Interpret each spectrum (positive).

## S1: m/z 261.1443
(197.1286 999) [C10H17N2O2+ loss of CH2O2 + H2O]
(86.0965 977) [C5H12N+]
(132.1020 908) [C6H14NO2+]
(243.1338 655) [C11H19N2O4+ loss of H2O]
(84.0445 630) [C4H6NO+]
(102.0551 239) [C4H8NO2+]
(242.1499 146)
(129.0659 106) [C5H9N2O2+]
(70.0654 101) [C4H8N+]
(141.0658 83) [C6H9N2O2+]
(84.0808 82) [C5H10N+]
(83.0605 73) [C4H7N2+]
(225.1244 73) [C11H17N2O3+ loss of 2 H2O]
(101.0710 68) [C4H9N2O+]
(198.1322 65)
(72.0810 64) [C4H10N+]
(116.0709 62) [C5H10NO2+]
(160.0874 57)
(244.1358 48)
(216.0770 46)
(133.1048 42)
(143.1180 42) [C7H15N2O+]
What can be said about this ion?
C11H21N2O5+; most likely C11H20N2O5 as [M+H]+. No structure assigned. Confidence 0.98. Retention 0.6 min.
Possible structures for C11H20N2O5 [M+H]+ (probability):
- glutamylisoleucine, CCC(C)C(NC(=O)C(N)CCC(=O)O)C(=O)O 0.43
- Glu-Leu, CC(C)CC(NC(=O)C(N)CCC(=O)O)C(=O)O 0.03
- gamma-Glu-Ile, CCC(C)C(NC(=O)CCC(N)C(=O)O)C(=O)O 0.03
- none of these 0.51

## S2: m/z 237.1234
(166.0864 999) [C9H12NO2+ loss of C3H5NO]
(120.0809 827) [C8H10N+]
(220.1335 298)
(72.0811 280) [C4H10N+]
(213.9230 211)
(149.0600 178) [C9H9O2+ loss of C3H8N2O]
(137.1074 168) [C8H13N2+]
(142.0505 144) [C6H8NO3+ loss of C6H9N]
(192.0656 130) [C10H10NO3+ loss of C2H7N]
(218.0938 114)
(84.0810 90) [C5H10N+]
(55.9349 68)
(82.0652 68) [C5H8N+]
(183.9124 60)
(237.1231 60) [C12H17N2O3+ (precursor)]
(191.1184 57) [C11H15N2O+ loss of CH2O2]
Best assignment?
C12H17N2O3+; most likely C12H16N2O3 as [M+H]+. No structure assigned. Confidence 0.94. Retention 0.9 min.
Possible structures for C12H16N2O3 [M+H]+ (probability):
- Ala-phe, CC(N)C(=O)NC(Cc1ccccc1)C(=O)O 0.16
- beta-Ala-Phe, NCCC(=O)NC(Cc1ccccc1)C(=O)O 0.10
- 2-[[2-(methylamino)acetyl]amino]-3-phenylpropanoic acid, CNCC(=O)NC(Cc1ccccc1)C(=O)O (in silico) 0.03
- none of these 0.71

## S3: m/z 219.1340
(132.1020 999) [C6H14NO2+ loss of C3H5NO2]
(60.0449 751) [C2H6NO+]
(119.0604 610) [C7H7N2+]
(86.0965 504) [C5H12N+]
(72.0810 426) [C4H10N+]
(114.0662 388)
(159.1129 332) [C7H15N2O2+ loss of C2H4O2]
(172.9537 259)
(173.1283 256) [C8H17N2O2+ loss of CH2O2]
(107.0491 161) [C7H7O+]
(101.0597 160) [C5H9O2+]
(190.9532 154)
(84.0809 144) [C5H10N+]
(172.1334 133)
(96.0443 126) [C5H6NO+]
(70.0653 122) [C4H8N+]
(111.0437 66) [C6H7O2+]
(154.9422 62)
(174.0766 61) [C7H12NO4+ loss of C2H7N]
(55.0547 61) [C4H7+]
(158.0812 60) [C7H12NO3+ loss of C2H7NO]
(194.9434 59)
(74.0602 56) [C3H8NO+]
(100.0757 55) [C5H10NO+]
(112.0757 50) [C6H10NO+]
(158.0966 48)
(114.0909 48) [C6H12NO+]
(196.9413 45)
Which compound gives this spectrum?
C9H19N2O4+; most likely C9H18N2O4 as [M+H]+. No structure assigned. Class: Carboxylic acids and derivatives. Confidence 1.00. Retention 0.6 min.
Possible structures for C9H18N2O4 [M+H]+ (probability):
- Serylleucine, CC(C)CC(NC(=O)C(N)CO)C(=O)O 0.16
- Ser-Ile, CCC(C)C(NC(=O)C(N)CO)C(=O)O 0.09
- none of these 0.75

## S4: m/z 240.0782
(205.0416 999) [C12H10ClO+ loss of H2O + NH3]
(177.0464 679) [C11H10Cl+ loss of CH5NO2]
(240.0789 573) [C12H15ClNO2+ (precursor)]
(163.0308 462) [C10H8Cl+ loss of C2H7NO2]
(223.0522 392) [C12H12ClO2+ loss of NH3]
(195.0569 203) [C11H12ClO+ loss of CH3NO]
(179.0261 181) [C10H8ClO+ loss of C2H7NO]
(222.0732 171)
(89.0598 161)
(194.9431 145)
(138.9950 135) [C7H4ClO+]
(142.0780 84)
(84.0809 83) [C5H10N+]
(217.9592 82)
(181.0413 78) [C10H10ClO+ loss of C2H5NO]
(178.0496 78)
(193.0682 70)
(82.0652 58) [C5H8N+]
(204.0566 52) [C12H11ClN+ loss of 2 H2O]
(193.0497 52)
(206.0455 46)
(223.1445 46)
(197.0792 46)
Which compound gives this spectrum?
Composition C12H15ClNO2+; not identified further. Confidence 1.00. Retention 0.9 min.

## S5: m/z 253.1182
(166.0864 999) [C9H12NO2+ from *NC(Cc1ccccc1)C(=O)O]
(120.0809 832) [C8H10N+ phenylalanine immonium]
(60.0449 619) [C2H6NO+]
(207.1131 255) [C11H15N2O2+ loss of CH2O2]
(140.0343 153)
(253.1183 148) [C12H17N2O4+ (precursor)]
(148.1123 93)
(84.0811 86) [C5H10N+]
(235.1076 63) [C12H15N2O3+ loss of H2O]
(162.0908 55) [C10H12NO+ loss of C2H5NO3]
(167.0902 54)
(70.0655 43) [C4H8N+]
Best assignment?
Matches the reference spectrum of Ser-phe. Formula C12H16N2O4, ion [M+H]+, structure NC(CO)C(=O)NC(Cc1ccccc1)C(=O)O. Retention 0.7 min.

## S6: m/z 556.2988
(213.1235 999) [C10H17N2O3+]
(70.0654 433) [C4H8N+]
(72.0811 246) [C4H10N+]
(116.0706 158) [C5H10NO2+]
(227.1033 143) [C10H15N2O4+]
(209.0922 135) [C10H13N2O3+]
(74.0604 120) [C3H8NO+]
(214.1266 64)
(326.1717 46) [C15H24N3O5+]
(86.0965 41) [C5H12N+]
What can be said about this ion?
C25H42N5O9+; most likely C25H41N5O9 as [M+H]+. No structure assigned. Confidence 0.99. Retention 2.5 min.
Possible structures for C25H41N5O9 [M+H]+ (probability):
- CC(=O)NC(C(=O)NC(C(=O)NC(C(=O)N1CCCC1C(=O)N1CCCC1C(=O)O)C(C)C)C(C)O)C(C)O (in silico) 0.20
- none of these 0.80

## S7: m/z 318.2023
(159.1130 999) [C7H15N2O2+]
(187.1079 239) [C8H15N2O3+]
(72.0811 153) [C4H10N+]
(86.0966 121) [C5H12N+]
(87.0554 92) [C3H7N2O+]
(132.1019 76) [C6H14NO2+]
(114.0914 71) [C6H12NO+]
(60.0449 55) [C2H6NO+]
(70.0655 51) [C4H8N+]
(187.1440 47) [C9H19N2O2+]
(120.0807 43) [C8H10N+]
What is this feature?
C14H28N3O5+; most likely C14H27N3O5 as [M+H]+. No structure assigned. Class: Carboxylic acids and derivatives. Confidence 0.99. Retention 1.9 min.
Possible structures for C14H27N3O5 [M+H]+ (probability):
- Ser-Val-Leu, CC(C)CC(NC(=O)C(NC(=O)C(N)CO)C(C)C)C(=O)O 0.15
- Ser-Val-Ile, CCC(C)C(NC(=O)C(NC(=O)C(N)CO)C(C)C)C(=O)O 0.12
- none of these 0.73

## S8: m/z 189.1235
(86.0965 999) [C5H12N+]
(143.1180 644) [C7H15N2O+ loss of CH2O2]
(132.1020 487) [C6H14NO2+ loss of C2H3NO]
(75.0556 206) [C2H7N2O+]
(69.0702 40) [C5H9+]
What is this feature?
Composition C8H17N2O3+; not identified further. Confidence 1.00. Retention 0.6 min.

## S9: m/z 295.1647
(136.0758 999) [C8H10NO+]
(295.1657 130) [C15H23N2O4+ (precursor)]
(206.1173 113)
(86.0966 95) [C5H12N+]
Best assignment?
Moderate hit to H-Tyr-Ile-OH, c1(O)ccc(CC(N)C(=O)NC(C(=O)O)C(C)CC)cc1; C15H22N2O4 as [M+H]+. The formula is firmer than the structure. Ambiguous: H-Tyr-Leu-OH (CC(C)CC(NC(=O)C(N)Cc1ccc(O)cc1)C(=O)O) fits too. Retention 1.8 min.

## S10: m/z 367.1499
(188.0707 999) [C11H10NO2+]
(144.0807 942) [C10H10N+]
(229.0977 868) [C13H13N2O2+]
(217.0970 559) [C12H13N2O2+]
(146.0596 396) [C9H8NO+]
(332.1125 387) [C17H18NO6+ loss of H2O + NH3]
(349.1391 370) [C17H21N2O6+ loss of H2O]
(156.0809 367) [C11H10N+]
(130.0650 235) [C9H8N+]
(202.0858 221) [C12H12NO2+]
(258.1119 216) [C15H16NO3+]
(276.1216 213)
(230.0820 189) [C13H12NO3+]
(132.0809 182) [C9H10N+]
(218.0654 168) [C8H12NO6+]
(331.1280 168) [C17H19N2O5+ loss of 2 H2O]
(84.0808 101) [C5H10N+]
(86.0965 99) [C5H12N+]
(110.0712 96)
(70.0655 93) [C4H8N+]
(367.1493 88) [C17H23N2O7+ (precursor)]
(72.0810 84) [C4H10N+]
(85.0284 80) [C4H5O2+]
(131.0336 66) [C5H7O4+]
(168.0806 66) [C12H10N+]
(170.0604 62) [C11H8NO+]
(90.9765 62)
(184.0755 57) [C12H10NO+]
Which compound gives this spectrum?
C17H23N2O7+; most likely C17H22N2O7 as [M+H]+. No structure assigned. Confidence 0.93. Retention 0.9 min.
Possible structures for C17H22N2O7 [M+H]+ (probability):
- 1-beta-D-Glucopyranosyl-L-tryptophan, NC(Cc1cn(C2OC(CO)C(O)C(O)C2O)c2ccccc12)C(=O)O 0.09
- Tryptophan 2-C-mannoside, NC(Cc1c(C2OC(CO)C(O)C(O)C2O)[nH]c2ccccc12)C(=O)O 0.06
- none of these 0.85

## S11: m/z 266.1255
(150.0776 999) [C6H8N5+]
(120.0445 268) [C7H6NO+]
(84.0809 114) [C5H10N+]
(122.0714 100) [C6H8N3+]
(120.0808 98) [C8H10N+]
(117.0548 84) [C5H9O3+]
(70.0654 80) [C4H8N+]
(114.0663 59) [C4H8N3O+]
(101.0598 57) [C5H9O2+]
(86.0965 53) [C5H12N+]
(166.0865 53) [C9H12NO2+]
(72.0811 48) [C4H10N+]
(176.0161 47)
(99.0443 43) [C5H7O2+]
Best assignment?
C11H16N5O3+; most likely C11H15N5O3 as [M+H]+. No structure assigned. Class: Purine nucleosides. Confidence 0.95. Retention 0.5 min.

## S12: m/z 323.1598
(144.0810 999) [C10H10N+]
(185.1080 263) [C12H13N2+]
(305.1498 247) [C16H21N2O4+ loss of H2O]
(323.1597 207) [C16H23N2O5+ (precursor)]
(288.1239 190) [C16H18NO4+ loss of H2O + NH3]
(70.0656 163) [C4H8N+]
(276.1238 152) [C15H18NO4+ loss of CH5NO]
(86.0967 122) [C5H12N+]
(84.0811 109) [C5H10N+]
(72.0812 61) [C4H10N+]
(174.0765 48) [C7H12NO4+]
Annotation?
C16H23N2O5+; most likely C16H22N2O5 as [M+H]+. No structure assigned. Confidence 0.95. Retention 1.2 min.
Possible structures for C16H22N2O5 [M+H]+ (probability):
- OCC1OC(O)C(NCCc2c[nH]c3ccccc23)C(O)C1O (in silico) 0.07
- NCCc1cn(C2OC(CO)C(O)C(O)C2O)c2ccccc12 0.06
- OCC1OC(NCCc2c[nH]c3ccccc23)C(O)C(O)C1O (in silico) 0.03
- none of these 0.84

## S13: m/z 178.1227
(178.1227 999) [C11H16NO+ (precursor)]
(119.0492 469) [C8H7O+ loss of C3H9N]
(58.0656 217) [C3H8N+]
(91.0543 144) [C7H7+ loss of C4H9NO]
(131.9741 108)
(128.9508 100)
(155.9749 69)
(135.9456 64)
(146.9616 58)
(55.9348 54)
(149.9849 54)
(113.9638 47)
(115.9793 37)
(88.0217 36)
(153.9553 35)
(90.9476 22)
(88.9685 21)
Identity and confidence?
Composition C11H16NO+; not identified further. Confidence 0.99. Retention 2.0 min.
Possible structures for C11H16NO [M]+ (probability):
- (2-formylphenyl)methyl-trimethylazanium, C[N+](C)(C)Cc1ccccc1C=O 0.30
- (3-formylphenyl)methyl-trimethylazanium, C[N+](C)(C)Cc1cccc(C=O)c1 0.27
- trimethyl(phenacyl)azanium, C[N+](C)(C)CC(=O)c1ccccc1 0.10
- (4-formylphenyl)methyl-trimethylazanium, C[N+](C)(C)Cc1ccc(C=O)cc1 0.08
- none of these 0.25

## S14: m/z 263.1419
(86.0965 999) [C5H12N+]
(70.0655 320) [C4H8N+]
(263.1393 210)
(150.0582 172) [C5H12NO2S+]
(202.0864 66)
(188.0705 61)
Annotation?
Composition C11H23N2O3S+; not identified further. Class: Carboxylic acids and derivatives. Confidence 0.95. Retention 1.1 min.

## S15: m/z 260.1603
(86.0966 999) [C5H12N+]
(132.1019 923) [C6H14NO2+]
(101.0710 750) [C4H9N2O+]
(242.1502 691) [C11H20N3O3+ loss of H2O]
(183.1129 485) [C9H15N2O2+ loss of C2H7NO2]
(260.1620 466) [C11H22N3O4+ (precursor)]
(72.0811 351) [C4H10N+]
(84.0447 341) [C4H6NO+]
(129.0661 326) [C5H9N2O2+]
(83.0606 326) [C4H7N2+]
(243.1342 309) [C11H19N2O4+ loss of NH3]
(84.0811 264) [C5H10N+]
(197.1285 244) [C10H17N2O2+ loss of CH5NO2]
(70.0656 243) [C4H8N+]
(237.9079 220)
(101.0597 219) [C5H9O2+]
(95.0604 207) [C5H7N2+]
(129.1023 182) [C6H13N2O+]
(182.1287 173) [C9H16N3O+ loss of C2H6O3]
(102.0548 163) [C4H8NO2+]
(116.0703 153) [C5H10NO2+]
(191.0225 145)
(100.0756 134) [C5H10NO+]
(112.0870 79) [C5H10N3+]
(121.0646 78) [C8H9O+]
(136.0756 75) [C8H10NO+]
(211.1078 68) [C10H15N2O3+ loss of CH7NO]
(130.0862 68) [C6H12NO2+]
Identity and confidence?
C11H22N3O4+; most likely C11H21N3O4 as [M+H]+. No structure assigned. Confidence 0.97. Retention 0.7 min.

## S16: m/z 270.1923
(270.1921 999) [C12H24N5O2+ (precursor)]
(211.1445 880) [C11H19N2O2+ loss of CH5N3]
(102.0916 300) [C5H12NO+]
(70.0653 280) [C4H8N+]
(88.0757 280) [C4H10NO+]
(253.1648 238) [C12H21N4O2+ loss of NH3]
(224.1278 232) [C10H16N4O2+•]
(183.1488 213) [C10H19N2O+ loss of C2H5N3O]
(72.0810 196) [C4H10N+]
(140.0704 183) [C7H10NO2+]
(219.1130 169)
(86.0965 88) [C5H12N+]
(84.0809 85) [C5H10N+]
(174.0544 82)
(251.1397 79)
(220.1155 75)
(58.0656 69) [C3H8N+]
(252.1476 65)
(116.0706 59) [C5H10NO2+]
(98.0598 57) [C5H8NO+]
(225.1260 53)
(85.0648 52) [C5H9O+]
(222.7822 49)
(150.0555 47)
(235.1458 47)
(188.0697 43)
(224.0912 42)
(124.9855 42)
Best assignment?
C12H24N5O2+; most likely C12H23N5O2 as [M+H]+. No structure assigned. Confidence 0.77. Retention 0.9 min.
Possible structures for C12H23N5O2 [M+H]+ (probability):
- cyclo(L-Leu-Arg), CC(C)CC1NC(=O)C(CCCNC(=N)N)NC1=O 0.39
- CCC(C)C1NC(=O)C(CCCNC(=N)N)NC1=O (in silico) 0.04
- none of these 0.57

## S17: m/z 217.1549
(146.1178 999) [C7H16NO2+ loss of C3H5NO]
(86.0966 973) [C5H12N+]
(194.9437 598)
(157.1339 244) [C8H17N2O+ loss of C2H4O2]
(176.9718 119)
(200.1281 102) [C10H18NO3+ loss of NH3]
(144.0815 99)
(182.1171 79) [C10H16NO2+ loss of H2O + NH3]
(217.1549 51) [C10H21N2O3+ (precursor)]
Identity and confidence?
C10H21N2O3+; most likely C10H20N2O3 as [M+H]+. No structure assigned. Confidence 0.95. Retention 1.8 min.

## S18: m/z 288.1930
(86.0966 999) [C5H12N+]
(143.1181 510) [C7H15N2O+]
(129.1023 503) [C6H13N2O+]
(72.0811 266) [C4H10N+]
(132.1021 173) [C6H14NO2+]
(171.1127 116) [C8H15N2O2+]
(157.0971 111) [C7H13N2O2+]
(112.0759 104) [C6H10NO+]
(88.0393 98) [C3H6NO2+]
(70.0291 82) [C3H4NO+]
(84.0809 81) [C5H10N+]
(70.0658 79) [C4H8N+]
(140.0705 70) [C7H10NO2+]
(201.1233 70) [C9H17N2O3+ loss of C4H9NO]
(158.0450 65) [C6H8NO4+]
(118.0862 65) [C5H12NO2+]
(90.9765 64)
(130.0653 51) [C9H8N+]
(229.0973 50)
(130.0499 42) [C5H8NO3+]
What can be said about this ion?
C13H26N3O4+; most likely C13H25N3O4 as [M+H]+. No structure assigned. Confidence 0.95. Retention 2.0 min.
Possible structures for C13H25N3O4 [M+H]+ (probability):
- Gly-Ile-Val, CCC(C)C(NC(=O)CN)C(=O)NC(C(=O)O)C(C)C 0.23
- Gly-Leu-Val, CC(C)CC(NC(=O)CN)C(=O)NC(C(=O)O)C(C)C 0.07
- none of these 0.70

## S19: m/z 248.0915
(202.0863 999) [C12H12NO2+ loss of CH2O2]
(165.0547 202) [C9H9O3+ loss of C4H5NO]
(123.0443 185) [C7H7O2+]
(147.0441 111) [C9H7O2+]
(192.9107 84)
(84.9598 83)
(203.0893 76)
(224.9278 72)
(119.0496 68) [C8H7O+]
What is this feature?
C13H14NO4+; most likely C13H13NO4 as [M+H]+. No structure assigned. Confidence 0.97. Retention 1.3 min.
Possible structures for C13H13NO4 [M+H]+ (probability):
- 2-(but-2-ynoylamino)-3-(4-hydroxyphenyl)propanoic acid, CC#CC(=O)NC(Cc1ccc(O)cc1)C(=O)O 0.40
- none of these 0.60

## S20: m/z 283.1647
(283.1650 999) [C14H23N2O4+ (precursor)]
(183.1129 212) [C9H15N2O2+]
(83.0605 138) [C4H7N2+]
(101.0598 65) [C5H9O2+]
(55.0547 54) [C4H7+]
(166.0495 51) [C8H8NO3+]
(84.0808 24) [C5H10N+]
(70.0655 21) [C4H8N+]
(136.0756 10) [C8H10NO+]
(179.0708 9) [C10H11O3+]
(116.0698 9) [C5H10NO2+]
What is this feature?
Tentative composition C14H23N2O4+. Confidence 0.62. Retention 1.0 min.

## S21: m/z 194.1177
(194.1175 999) [C11H16NO2+ (precursor)]
(135.0441 561) [C8H7O2+ loss of C3H9N]
(133.1012 228) [C10H13+ loss of CH3NO2]
(58.0656 162) [C3H8N+]
(91.0543 62) [C7H7+]
(105.0701 43) [C8H9+ loss of C3H7NO2]
(175.1121 42)
(134.1048 41)
(131.0853 35) [C10H11+ loss of CH5NO2]
(107.0492 35) [C7H7O+ loss of C4H9NO]
(147.1168 34)
(149.0965 24) [C10H13O+ loss of CH3NO]
(120.0807 24) [C8H10N+ loss of C3H6O2]
(147.0632 24)
Which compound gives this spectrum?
Composition C11H16NO2+; not identified further. Confidence 1.00. Retention 2.4 min.

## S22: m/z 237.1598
(220.1335 999) [C13H18NO2+ loss of NH3]
(237.1599 650) [C13H21N2O2+ (precursor)]
(72.0811 532) [C4H10N+]
(149.0598 409) [C9H9O2+ loss of C4H12N2]
(121.0648 118) [C8H9O+]
(221.1369 79)
(137.1074 65) [C8H13N2+]
(101.0598 42) [C5H9O2+]
Best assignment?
C13H21N2O2+; most likely C13H20N2O2 as [M+H]+. No structure assigned. Class: Benzene and substituted derivatives. Confidence 0.97. Retention 0.8 min.
Possible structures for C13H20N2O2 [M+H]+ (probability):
- N-(4-aminobutyl)-3-(2-hydroxyphenyl)propanamide, NCCCCNC(=O)CCc1ccccc1O 0.10
- N-(4-aminobutyl)-3-(4-hydroxyphenyl)propanimidic acid, NCCCCNC(=O)CCc1ccc(O)cc1 0.08
- NCCCCNC(=O)CCc1cccc(O)c1 (in silico) 0.03
- none of these 0.79

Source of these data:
Sample origin: Mus musculus
MS platform: Q Exactive
Preparation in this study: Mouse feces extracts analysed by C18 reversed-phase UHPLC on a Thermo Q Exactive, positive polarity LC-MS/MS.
Run details: medium: normal chow diet; material: feces; genotype: Fpr1 knockout
Study: SEED - Fpr1
Keywords: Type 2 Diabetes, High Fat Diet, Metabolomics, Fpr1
